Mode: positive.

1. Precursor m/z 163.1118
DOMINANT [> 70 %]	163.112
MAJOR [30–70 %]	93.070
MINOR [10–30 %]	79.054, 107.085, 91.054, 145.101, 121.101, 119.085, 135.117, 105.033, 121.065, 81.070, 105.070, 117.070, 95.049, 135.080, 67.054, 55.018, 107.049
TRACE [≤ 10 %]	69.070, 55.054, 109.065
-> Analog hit: Dihydrojasmonic Acid | CCCCCC1C(=O)CCC1CC(=O)O | [M+H-2H2O]+ | delta -14.0157 | -CH2. Ion formula C11H15O+. The scaffold is a hypothesis. Elutes at 8.8 min.
Peaks:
  55.018 = C3H3O+
  55.054 = C4H7+
  67.054 = C5H7+
  69.070 = C5H9+
  79.054 = C6H7+
  81.070 = C6H9+
  91.054 = C7H7+
  93.070 = C7H9+
  95.049 = C6H7O+
  105.070 = C8H9+
  107.049 = C7H7O+
  107.085 = C8H11+
  109.065 = C7H9O+
  117.070 = C9H9+
  119.085 = C9H11+
  121.065 = C8H9O+
  121.101 = C9H13+
  135.080 = C9H11O+
  135.117 = C10H15+
  145.101 = C11H13+
  163.112 = C11H15O+ precursor

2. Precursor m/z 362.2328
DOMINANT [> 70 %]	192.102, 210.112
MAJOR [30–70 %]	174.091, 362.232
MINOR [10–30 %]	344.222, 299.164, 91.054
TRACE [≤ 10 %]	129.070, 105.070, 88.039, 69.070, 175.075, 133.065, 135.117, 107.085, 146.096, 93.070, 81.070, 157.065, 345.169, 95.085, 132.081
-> Ion C21H32NO4+, likely [M+H]+ of C21H31NO4; structure open. Estimated probability 0.70. Elutes at 8.8 min.
Peaks:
  69.070 = C5H9+
  88.039 = C3H6NO2+
  91.054 = C7H7+
  105.070 = C8H9+
  129.070 = C10H9+
  133.065 = C9H9O+
  135.117 = C10H15+
  174.091 = C11H12NO+
  175.075 = C11H11O2+
  192.102 = C11H14NO2+
  210.112 = C11H16NO3+
  299.164 = C19H23O3+
  344.222 = C21H30NO3+
  362.232 = C21H32NO4+ precursor

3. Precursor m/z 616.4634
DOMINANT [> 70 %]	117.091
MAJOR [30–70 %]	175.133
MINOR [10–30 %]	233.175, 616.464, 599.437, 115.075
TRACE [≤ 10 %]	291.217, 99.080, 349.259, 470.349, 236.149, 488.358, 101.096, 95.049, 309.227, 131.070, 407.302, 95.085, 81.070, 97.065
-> [M+NH4]+ of C30H62O11: PPG (10), CC(O)COC(C)COC(C)COC(C)COC(C)COC(C)COC(C)COC(C)COC(C)COC(C)CO, or an isomer much like it. Likely class: Organooxygen compounds. Estimated probability 0.92. Elutes at 8.8 min.
Peaks:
  99.080 = C6H11O+
  115.075 = C6H11O2+
  117.091 = C6H13O2+
  175.133 = C9H19O3+
  233.175 = C12H25O4+
  236.149 = C10H22NO5+
  291.217 = C15H31O5+
  599.437 = C30H63O11+
  616.464 = C30H66NO11+ precursor
Ranked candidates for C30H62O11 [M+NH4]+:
  PPG (10), CC(O)COC(C)COC(C)COC(C)COC(C)COC(C)COC(C)COC(C)COC(C)COC(C)CO 0.47
  CC(O)COC(C)COC(C)COC(C)COC(C)COCC(C)OCC(C)OCC(C)OCC(C)OCC(C)O 0.10
  other 0.43

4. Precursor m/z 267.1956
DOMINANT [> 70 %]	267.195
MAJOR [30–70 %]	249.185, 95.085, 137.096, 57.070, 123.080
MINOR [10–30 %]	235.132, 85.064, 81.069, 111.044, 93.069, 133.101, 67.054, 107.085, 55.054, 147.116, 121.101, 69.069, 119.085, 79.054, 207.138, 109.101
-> Ion C16H27O3+, likely [M+H]+ of C16H26O3; structure open. Estimated probability 0.78. Elutes at 8.8 min.
Peaks:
  55.054 = C4H7+
  57.070 = C4H9+
  67.054 = C5H7+
  69.069 = C5H9+
  79.054 = C6H7+
  81.069 = C6H9+
  85.064 = C5H9O+
  93.069 = C7H9+
  95.085 = C7H11+
  107.085 = C8H11+
  109.101 = C8H13+
  111.044 = C6H7O2+
  119.085 = C9H11+
  121.101 = C9H13+
  123.080 = C8H11O+
  133.101 = C10H13+
  137.096 = C9H13O+
  147.116 = C11H15+
  207.138 = C13H19O2+
  249.185 = C16H25O2+
  267.195 = C16H27O3+ precursor
Ranked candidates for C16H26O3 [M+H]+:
  9-(5-propylfuran-2-yl)nonanoic acid, CCCc1ccc(CCCCCCCCC(=O)O)o1 0.16
  5-Butyl-2-furanoctanoic acid, CCCCc1ccc(CCCCCCCC(=O)O)o1 0.13
  other 0.71

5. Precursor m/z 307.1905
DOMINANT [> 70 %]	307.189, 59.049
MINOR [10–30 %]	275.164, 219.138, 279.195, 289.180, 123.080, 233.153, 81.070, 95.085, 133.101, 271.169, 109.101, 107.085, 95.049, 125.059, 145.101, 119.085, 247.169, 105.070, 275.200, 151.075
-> Ion formula C18H27O4+; adduct and structure open. Estimated probability 0.99. Elutes at 8.8 min.
Peaks:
  59.049 = C3H7O+
  81.070 = C6H9+
  95.049 = C6H7O+
  95.085 = C7H11+
  105.070 = C8H9+
  107.085 = C8H11+
  109.101 = C8H13+
  119.085 = C9H11+
  123.080 = C8H11O+
  125.059 = C7H9O2+
  133.101 = C10H13+
  145.101 = C11H13+
  151.075 = C9H11O2+
  219.138 = C14H19O2+
  233.153 = C15H21O2+
  247.169 = C16H23O2+
  271.169 = C18H23O2+
  275.164 = C17H23O3+
  279.195 = C17H27O3+
  289.180 = C18H25O3+
  307.189 = C18H27O4+ precursor

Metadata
Acquired on: Orbitrap Fusion Lumos
This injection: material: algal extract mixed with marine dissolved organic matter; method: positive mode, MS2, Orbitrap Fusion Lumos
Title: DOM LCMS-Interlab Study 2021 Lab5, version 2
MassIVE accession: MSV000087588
